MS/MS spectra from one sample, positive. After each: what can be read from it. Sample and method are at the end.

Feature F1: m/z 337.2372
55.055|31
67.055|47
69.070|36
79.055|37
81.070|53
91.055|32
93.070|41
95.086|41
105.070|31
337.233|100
Unassigned. It comes off at 169 s.

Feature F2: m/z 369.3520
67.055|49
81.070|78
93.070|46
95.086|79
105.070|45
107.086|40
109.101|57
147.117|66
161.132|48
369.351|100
Formula only (level 4): ion C27H45+; adduct uncertain. It comes off at 164 s.
Fragment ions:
- 67.055 C5H7+
- 81.070 C6H9+
- 93.070 C7H9+
- 95.086 C7H11+
- 105.070 C8H9+
- 107.086 C8H11+
- 109.101 C8H13+
- 147.117 C11H15+
- 161.132 C12H17+
- 369.351 C27H45+ precursor

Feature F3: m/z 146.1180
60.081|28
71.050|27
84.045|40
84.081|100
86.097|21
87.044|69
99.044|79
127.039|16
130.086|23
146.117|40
Composition C7H16NO2+; not identified further. (p = 1.00). It comes off at 118 s.
Fragment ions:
- 60.081 C3H10N+
- 71.050 C4H7O+
- 84.045 C4H6NO+
- 84.081 C5H10N+
- 86.097 C5H12N+
- 87.044 C4H7O2+
- 130.086 C6H12NO2+
- 146.117 C7H16NO2+ precursor

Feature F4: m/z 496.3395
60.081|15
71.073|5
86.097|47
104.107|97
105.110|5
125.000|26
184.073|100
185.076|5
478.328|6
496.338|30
Level 3: LPC 16:0 | C24H50NO7P | [M+H]+. It comes off at 181 s.
Fragment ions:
- 60.081 C3H10N+
- 86.097 C5H12N+
- 104.107 C5H14NO+
- 125.000 C2H6O4P+
- 184.073 C5H15NO4P+
- 478.328 C24H49NO6P+
- 496.338 C24H51NO7P+ precursor

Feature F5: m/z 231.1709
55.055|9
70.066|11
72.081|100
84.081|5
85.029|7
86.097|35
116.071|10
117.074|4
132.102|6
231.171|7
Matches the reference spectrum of ValylIsoleucine. Formula C11H22N2O3, ion [M+H]+, structure CCC(C)C(NC(=O)C(N)C(C)C)C(=O)O. Regioisomers cannot be ruled out by MS2. (Organic acids and derivatives > Carboxylic acids and derivatives). It comes off at 112 s.
Fragment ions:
- 55.055 C4H7+
- 70.066 C4H8N+
- 72.081 C4H10N+
- 84.081 C5H10N+
- 86.097 C5H12N+
- 116.071 C5H10NO2+
- 132.102 C6H14NO2+
- 231.171 C11H23N2O3+ precursor

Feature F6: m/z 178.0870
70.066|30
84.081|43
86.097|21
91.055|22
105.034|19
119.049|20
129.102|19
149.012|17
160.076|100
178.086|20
Best ion formula, uncertain: C10H12NO2+. (p = 0.84). It comes off at 120 s.
Fragment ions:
- 70.066 C4H8N+
- 91.055 C7H7+
- 105.034 C7H5O+
- 119.049 C8H7O+
- 160.076 C10H10NO+
- 178.086 C10H12NO2+ precursor

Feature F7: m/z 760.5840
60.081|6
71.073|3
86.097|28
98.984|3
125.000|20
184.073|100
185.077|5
Lipid: PC 34:1 (C42H82NO8P, [M+H]+). It comes off at 183 s.
Fragment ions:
- 60.081 C3H10N+
- 86.097 C5H12N+
- 125.000 C2H6O4P+
- 184.073 C5H15NO4P+

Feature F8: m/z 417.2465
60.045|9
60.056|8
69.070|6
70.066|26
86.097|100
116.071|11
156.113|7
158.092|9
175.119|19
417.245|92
C17H33N6O6+; most likely C17H32N6O6 as [M+H]+. No structure assigned. Likely class: Polypeptides. (p = 1.00). It comes off at 91 s.
Fragment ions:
- 60.045 C2H6NO+
- 69.070 C5H9+
- 70.066 C4H8N+
- 86.097 C5H12N+
- 116.071 C5H10NO2+
- 156.113 C7H14N3O+
- 158.092 C6H12N3O2+
- 175.119 C6H15N4O2+
- 417.245 C17H33N6O6+ precursor

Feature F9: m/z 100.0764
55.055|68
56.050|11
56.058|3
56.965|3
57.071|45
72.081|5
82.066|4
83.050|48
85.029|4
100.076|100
Composition C5H10NO+; not identified further. (p = 1.00). It comes off at 151 s.
Fragment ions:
- 55.055 C4H7+
- 56.050 C3H6N+
- 57.071 C4H9+
- 72.081 C4H10N+
- 82.066 C5H8N+
- 83.050 C5H7O+
- 100.076 C5H10NO+ precursor

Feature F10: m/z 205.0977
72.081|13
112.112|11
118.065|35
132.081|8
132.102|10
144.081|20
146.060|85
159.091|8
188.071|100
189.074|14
Level 2: Tryptophan | C11H12N2O2 | [M+H]+ | NC(Cc1c[nH]c2ccccc12)C(=O)O. (Indoles and derivatives). It comes off at 80 s.
Fragment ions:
- 118.065 C8H8N+ from *c1c[nH]c2ccccc12
- 132.081 C9H10N+ from *Cc1c[nH]c2ccccc12
- 144.081 C10H10N+
- 146.060 C9H8NO+
- 159.091 C10H11N2+ tryptophan immonium
- 188.071 C11H10NO2+

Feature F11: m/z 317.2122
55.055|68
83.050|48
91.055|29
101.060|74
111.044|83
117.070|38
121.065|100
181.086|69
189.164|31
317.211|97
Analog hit: a known compound | CCC=CCC(O)C=CC1C(O)CC2OC(=CCCCC(=O)O)CC21 | [M+H]+ | delta -34.0055 | -H2O2. Formula C20H28O3, [M+H]+. The formula is firmer than the structure. It comes off at 151 s.
Fragment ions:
- 55.055 C4H7+
- 83.050 C5H7O+
- 91.055 C7H7+
- 101.060 C5H9O2+
- 111.044 C6H7O2+
- 117.070 C9H9+
- 121.065 C8H9O+
- 181.086 C10H13O3+
- 317.211 C20H29O3+ precursor

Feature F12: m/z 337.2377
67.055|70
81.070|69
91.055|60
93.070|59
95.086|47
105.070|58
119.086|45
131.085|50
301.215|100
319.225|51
Composition C20H33O4+; not identified further. (p = 1.00). It comes off at 157 s.
Fragment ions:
- 67.055 C5H7+
- 81.070 C6H9+
- 91.055 C7H7+
- 93.070 C7H9+
- 95.086 C7H11+
- 105.070 C8H9+
- 119.086 C9H11+
- 131.085 C10H11+
- 301.215 C20H29O2+
Candidates, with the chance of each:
- dinoprost, CCCCCC(O)C=CC1C(O)CC(O)C1CC=CCCCC(=O)O as [M+H-H2O]+: 30%
- PGB1, CCCCCC(O)C=CC1=C(CCCCCCC(=O)O)C(=O)CC1 as [M+H]+: 26%
- Prostaglandin F2-alpha 1,11-lactone, CCCCCC(O)C=CC1C2CC(O)C1CC=CCCCC(=O)O2 as [M+H]+: 4%
- not listed: 40%

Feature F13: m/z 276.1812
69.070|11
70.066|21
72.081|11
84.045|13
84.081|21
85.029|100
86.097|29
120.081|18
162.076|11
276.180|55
acylcarnitine; CAR 6:0;O; C13H25NO5; [M+H]+. It comes off at 88 s.
Fragment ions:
- 69.070 C5H9+
- 70.066 C4H8N+
- 72.081 C4H10N+
- 84.045 C4H6NO+
- 84.081 C5H10N+
- 85.029 C4H5O2+
- 86.097 C5H12N+
- 120.081 C8H10N+
- 162.076 C6H12NO4+
- 276.180 C13H26NO5+ precursor

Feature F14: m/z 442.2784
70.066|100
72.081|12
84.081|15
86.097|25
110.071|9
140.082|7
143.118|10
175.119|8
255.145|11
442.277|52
C19H36N7O5+; most likely C19H35N7O5 as [M+H]+. No structure assigned. Likely class: Polypeptides. (p = 0.98). It comes off at 101 s.
Fragment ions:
- 70.066 C4H8N+
- 72.081 C4H10N+
- 84.081 C5H10N+
- 86.097 C5H12N+
- 110.071 C5H8N3+
- 140.082 C6H10N3O+
- 143.118 C7H15N2O+
- 175.119 C6H15N4O2+
- 442.277 C19H36N7O5+ precursor

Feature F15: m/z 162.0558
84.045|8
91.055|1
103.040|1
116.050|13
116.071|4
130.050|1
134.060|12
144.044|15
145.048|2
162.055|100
C9H8NO2+; most likely C9H7NO2 as [M+H]+. No structure assigned. (p = 0.87). It comes off at 130 s.
Fragment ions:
- 91.055 C7H7+
- 116.050 C8H6N+
- 134.060 C8H8NO+
- 144.044 C9H6NO+
- 162.055 C9H8NO2+ precursor
Candidates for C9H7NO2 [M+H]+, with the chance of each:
- 2,8-Quinolinediol, O=c1ccc2cccc(O)c2[nH]1: 15%
- Quinoline-4,8-diol, Oc1ccnc2c(O)cccc12: 10%
- 3-hydroxy-1H-quinolin-2-one, O=c1[nH]c2ccccc2cc1O: 4%
- 4,6-Dihydroxyquinoline, O=c1cc[nH]c2ccc(O)cc12: 4%
- 1,5-isoquinolinediol, O=c1[nH]ccc2c(O)cccc12: 3%
- not listed: 64%

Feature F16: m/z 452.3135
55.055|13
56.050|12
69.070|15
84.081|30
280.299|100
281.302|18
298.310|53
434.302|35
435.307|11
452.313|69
Lipid LPE O-17:1 (C22H46NO6P, [M+H]+); chains and positions are not fixed. (p = 0.95). It comes off at 180 s.
Fragment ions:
- 55.055 C4H7+
- 56.050 C3H6N+
- 69.070 C5H9+
- 84.081 C5H10N+
- 280.299 C19H38N+
- 298.310 C19H40NO+
- 434.302 C22H45NO5P+
- 452.313 C22H47NO6P+ precursor

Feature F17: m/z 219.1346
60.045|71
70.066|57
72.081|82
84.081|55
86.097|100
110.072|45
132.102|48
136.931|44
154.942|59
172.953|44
Composition C9H19N2O4+; not identified further. Likely class: Carboxylic acids and derivatives. (p = 0.99). It comes off at 87 s.
Fragment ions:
- 60.045 C2H6NO+
- 70.066 C4H8N+
- 72.081 C4H10N+
- 84.081 C5H10N+
- 86.097 C5H12N+
- 132.102 C6H14NO2+
Candidates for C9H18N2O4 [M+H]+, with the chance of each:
- Ser-Ile, CCC(C)C(NC(=O)C(N)CO)C(=O)O: 7%
- Serylleucine, CC(C)CC(NC(=O)C(N)CO)C(=O)O: 6%
- not listed: 87%

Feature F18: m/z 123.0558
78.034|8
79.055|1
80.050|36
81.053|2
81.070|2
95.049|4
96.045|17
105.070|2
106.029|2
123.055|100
Nicotinamide, C6H6N2O, [M+H]+, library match (level 2). SMILES NC(=O)c1cccnc1 The spectrum does not separate it from Isonicotinamide (NC(=O)c1ccncc1). Compound class: Pyridines and derivatives. It comes off at 89 s.
Fragment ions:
- 78.034 C5H4N+
- 80.050 C5H6N+
- 96.045 C5H6NO+
- 106.029 C6H4NO+
- 123.055 C6H7N2O+ precursor

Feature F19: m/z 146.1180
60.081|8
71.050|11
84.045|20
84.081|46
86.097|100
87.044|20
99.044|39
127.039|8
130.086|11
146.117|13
Composition C7H16NO2+; not identified further. (p = 0.92). It comes off at 97 s.
Fragment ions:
- 60.081 C3H10N+
- 71.050 C4H7O+
- 84.045 C4H6NO+
- 84.081 C5H10N+
- 86.097 C5H12N+
- 87.044 C4H7O2+
- 130.086 C6H12NO2+
- 146.117 C7H16NO2+ precursor

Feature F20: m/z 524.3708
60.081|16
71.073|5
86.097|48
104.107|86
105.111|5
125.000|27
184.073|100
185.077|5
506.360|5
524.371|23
LPC 18:0, C26H54NO7P, [M+H]+; lysophosphatidylcholine by its class-specific fragments. Branching and the place of the chain on the backbone are not determined. It comes off at 181 s.
Fragment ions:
- 60.081 C3H10N+
- 86.097 C5H12N+
- 104.107 C5H14NO+
- 125.000 C2H6O4P+
- 184.073 C5H15NO4P+
- 506.360 C26H53NO6P+
- 524.371 C26H55NO7P+ precursor

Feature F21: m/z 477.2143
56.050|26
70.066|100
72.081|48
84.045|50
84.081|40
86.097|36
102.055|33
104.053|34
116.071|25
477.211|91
C18H33N6O7S+; most likely C18H32N6O7S as [M+H]+. No structure assigned. Likely class: Polypeptides. (p = 0.96). It comes off at 83 s.
Fragment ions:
- 56.050 C3H6N+
- 70.066 C4H8N+
- 72.081 C4H10N+
- 84.045 C4H6NO+
- 84.081 C5H10N+
- 86.097 C5H12N+
- 102.055 C4H8NO2+
- 104.053 C4H10NS+
- 116.071 C5H10NO2+
- 477.211 C18H33N6O7S+ precursor
Candidates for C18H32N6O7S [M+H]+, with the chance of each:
- CSCCC(NC(C)=O)C(=O)NC(CCC(=O)O)C(=O)NC(CCCNC(=N)N)C(=O)O (in silico): 11%
- not listed: 89%

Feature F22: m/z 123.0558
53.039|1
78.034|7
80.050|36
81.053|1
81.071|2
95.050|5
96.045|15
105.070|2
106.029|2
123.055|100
Level 2: Nicotinamide | C6H6N2O | [M+H]+ | n1cccc(C(N)=O)c1 Alternative with the same formula: Isonicotinamide (NC(=O)c1ccncc1). Compound class: Pyridines and derivatives. It comes off at 112 s.
Fragment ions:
- 53.039 C4H5+
- 78.034 C5H4N+
- 80.050 C5H6N+
- 96.045 C5H6NO+
- 106.029 C6H4NO+
- 123.055 C6H7N2O+ precursor

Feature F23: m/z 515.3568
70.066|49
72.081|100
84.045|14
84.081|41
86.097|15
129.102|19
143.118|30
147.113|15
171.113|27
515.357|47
C24H47N6O6+; most likely C24H46N6O6 as [M+H]+. No structure assigned. Likely class: Polypeptides. (p = 0.98). It comes off at 95 s.
Fragment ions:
- 70.066 C4H8N+
- 72.081 C4H10N+
- 84.045 C4H6NO+
- 84.081 C5H10N+
- 86.097 C5H12N+
- 129.102 C6H13N2O+
- 143.118 C7H15N2O+
- 147.113 C6H15N2O2+
- 171.113 C8H15N2O2+
- 515.357 C24H47N6O6+ precursor
Candidates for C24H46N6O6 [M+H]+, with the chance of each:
- CC(N)C(=O)NC(C(=O)NC(C(=O)NC(C(=O)NC(CCCCN)C(=O)O)C(C)C)C(C)C)C(C)C (in silico): 18%
- not listed: 82%

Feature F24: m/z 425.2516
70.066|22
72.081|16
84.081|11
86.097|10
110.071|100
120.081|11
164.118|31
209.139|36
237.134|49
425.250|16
C19H33N6O5+; most likely C19H32N6O5 as [M+H]+. No structure assigned. Likely class: Polypeptides. (p = 0.93). It comes off at 80 s.
Fragment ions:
- 70.066 C4H8N+
- 72.081 C4H10N+
- 84.081 C5H10N+
- 86.097 C5H12N+
- 110.071 C5H8N3+
- 120.081 C8H10N+
- 164.118 C9H14N3+
- 237.134 C11H17N4O2+
- 425.250 C19H33N6O5+ precursor
Candidates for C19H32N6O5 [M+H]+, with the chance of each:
- CCC(C)C(NC(=O)C(NC(=O)C(N)Cc1cnc[nH]1)C(C)C)C(=O)NCC(=O)O (in silico): 12%
- CC(C)CC(NC(=O)C(NC(=O)C(N)Cc1cnc[nH]1)C(C)C)C(=O)NCC(=O)O (in silico): 7%
- not listed: 81%

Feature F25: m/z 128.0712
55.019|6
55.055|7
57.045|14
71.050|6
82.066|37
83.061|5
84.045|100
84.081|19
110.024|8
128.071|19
Composition C6H10NO2+; not identified further. (p = 1.00). It comes off at 117 s.
Fragment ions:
- 55.019 C3H3O+
- 55.055 C4H7+
- 71.050 C4H7O+
- 82.066 C5H8N+
- 84.045 C4H6NO+
- 84.081 C5H10N+
- 128.071 C6H10NO2+ precursor

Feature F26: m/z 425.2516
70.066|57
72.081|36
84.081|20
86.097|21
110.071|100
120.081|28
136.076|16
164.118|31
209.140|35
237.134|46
C19H33N6O5+; most likely C19H32N6O5 as [M+H]+. No structure assigned. Likely class: Polypeptides. (p = 0.93). It comes off at 91 s.
Fragment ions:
- 70.066 C4H8N+
- 72.081 C4H10N+
- 84.081 C5H10N+
- 86.097 C5H12N+
- 110.071 C5H8N3+
- 120.081 C8H10N+
- 136.076 C8H10NO+
- 164.118 C9H14N3+
- 237.134 C11H17N4O2+
Candidates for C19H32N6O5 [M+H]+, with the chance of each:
- CCC(C)C(NC(=O)C(NC(=O)C(N)Cc1cnc[nH]1)C(C)C)C(=O)NCC(=O)O (in silico): 12%
- CC(C)CC(NC(=O)C(NC(=O)C(N)Cc1cnc[nH]1)C(C)C)C(=O)NCC(=O)O (in silico): 7%
- not listed: 81%

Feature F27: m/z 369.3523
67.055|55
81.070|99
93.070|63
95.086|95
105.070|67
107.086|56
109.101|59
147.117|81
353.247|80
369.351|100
Precursor ion composition C27H45+; no structure assigned. It comes off at 153 s.
Fragment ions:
- 67.055 C5H7+
- 81.070 C6H9+
- 93.070 C7H9+
- 95.086 C7H11+
- 105.070 C8H9+
- 107.086 C8H11+
- 109.101 C8H13+
- 147.117 C11H15+
- 369.351 C27H45+ precursor

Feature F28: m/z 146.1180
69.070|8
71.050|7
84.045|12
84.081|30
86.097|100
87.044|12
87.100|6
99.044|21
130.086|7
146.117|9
Composition C7H16NO2+; not identified further. Likely class: Carboxylic acids and derivatives. (p = 0.99). It comes off at 86 s.
Fragment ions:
- 69.070 C5H9+
- 71.050 C4H7O+
- 84.045 C4H6NO+
- 84.081 C5H10N+
- 86.097 C5H12N+
- 87.044 C4H7O2+
- 130.086 C6H12NO2+
- 146.117 C7H16NO2+ precursor

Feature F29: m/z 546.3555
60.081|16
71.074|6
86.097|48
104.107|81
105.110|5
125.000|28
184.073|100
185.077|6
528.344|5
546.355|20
Level 3: LPC 20:3 | C28H52NO7P | [M+H]+. It comes off at 177 s.
Fragment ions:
- 60.081 C3H10N+
- 86.097 C5H12N+
- 104.107 C5H14NO+
- 125.000 C2H6O4P+
- 184.073 C5H15NO4P+
- 528.344 C28H51NO6P+
- 546.355 C28H53NO7P+ precursor

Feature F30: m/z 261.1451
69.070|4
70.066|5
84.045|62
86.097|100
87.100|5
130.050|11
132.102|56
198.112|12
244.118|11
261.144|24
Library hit: gamma-Glutamylleucine; C11H20N2O5; [M+H]+; C(CC(=O)NC(CC(C)C)C(=O)O)C(N)C(=O)O. No standard was run, so an isomer is possible. Compound class: Carboxylic acids and derivatives. It comes off at 97 s.
Fragment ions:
- 84.045 C4H6NO+
- 86.097 C5H12N+
- 130.050 C5H8NO3+
- 132.102 C6H14NO2+
- 198.112 C10H16NO3+
- 244.118 C11H18NO5+
- 261.144 C11H21N2O5+ precursor

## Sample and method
Species: Mus musculus
Acquired on: Q Exactive Plus
Treatment: carnitine
Time: 10 days of treatment
Material: large intestine tissue
Intestine segment position: B
Health: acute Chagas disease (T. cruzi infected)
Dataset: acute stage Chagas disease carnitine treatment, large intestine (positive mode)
